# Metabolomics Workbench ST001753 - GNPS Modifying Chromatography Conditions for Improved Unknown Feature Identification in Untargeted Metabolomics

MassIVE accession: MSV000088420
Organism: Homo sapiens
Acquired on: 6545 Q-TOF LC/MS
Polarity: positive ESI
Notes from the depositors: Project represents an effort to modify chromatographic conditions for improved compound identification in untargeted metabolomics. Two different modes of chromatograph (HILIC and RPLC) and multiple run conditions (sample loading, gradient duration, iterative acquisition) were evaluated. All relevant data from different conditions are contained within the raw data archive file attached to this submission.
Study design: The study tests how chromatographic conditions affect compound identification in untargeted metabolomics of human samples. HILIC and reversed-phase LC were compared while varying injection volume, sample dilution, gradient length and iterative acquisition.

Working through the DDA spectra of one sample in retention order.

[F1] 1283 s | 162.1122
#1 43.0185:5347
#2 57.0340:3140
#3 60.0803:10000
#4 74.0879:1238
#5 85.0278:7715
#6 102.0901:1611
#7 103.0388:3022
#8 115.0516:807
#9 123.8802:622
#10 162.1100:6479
Carnitine, C7H16NO3, [M]+, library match (level 2). SMILES C[N+](C)(C)CC(O)CC(=O)O.
Peak assignments: 103.0388: C4H7O3+ (*CC(O)CC(=O)O); 102.0901: C5H12NO+ (loss of C2H4O2); 85.0278: C4H5O2+ acylcarnitine marker; 60.0803: C3H10N+ protonated trimethylamine; 57.0340: C3H5O+; 43.0185: C2H3O+

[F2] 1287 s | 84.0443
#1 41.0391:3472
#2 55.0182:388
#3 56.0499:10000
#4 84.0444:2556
Tentative composition C4H6NO+. (p = 0.78).
Peak assignments: 84.0444: C4H6NO+ (precursor); 56.0499: C3H6N+ (loss of CO); 41.0391: C3H5+ (loss of HNCO)

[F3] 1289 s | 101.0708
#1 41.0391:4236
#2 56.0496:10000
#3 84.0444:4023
The ion is C4H9N2O+. (p = 1.00).
Peak assignments: 84.0444: C4H6NO+ (loss of NH3); 56.0496: C3H6N+ (loss of CH3NO); 41.0391: C3H5+ (loss of CH4N2O)

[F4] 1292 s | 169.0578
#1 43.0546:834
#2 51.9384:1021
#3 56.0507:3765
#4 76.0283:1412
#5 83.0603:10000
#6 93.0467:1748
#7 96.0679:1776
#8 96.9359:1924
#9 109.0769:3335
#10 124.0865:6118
The ion is C5H10N2NaO3+. This ion alone may not settle the call. (p = 0.93).
Peak assignments: 83.0603: C4H7N2+ (loss of CH3NaO3); 56.0507: C3H6N+; 43.0546: C3H7+

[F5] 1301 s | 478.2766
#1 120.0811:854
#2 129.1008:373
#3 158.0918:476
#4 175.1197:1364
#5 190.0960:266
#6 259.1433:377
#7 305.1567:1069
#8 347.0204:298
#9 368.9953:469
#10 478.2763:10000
Ion C22H36N7O5+, likely [M+H]+ of C22H35N7O5; structure open. Likely class: Polypeptides. (p = 0.91).
Ranked candidates for C22H35N7O5 [M+H]+: CC(C)C(NC(=O)CN)C(=O)NC(Cc1ccccc1)C(=O)NC(CCCN=C(N)N)C(=O)O: 18%; other: 82%
Peak assignments: 478.2763: C22H36N7O5+ (precursor); 305.1567: C10H21N6O5+; 259.1433: C15H19N2O2+; 175.1197: C6H15N4O2+; 158.0918: C6H12N3O2+; 120.0811: C8H10N+
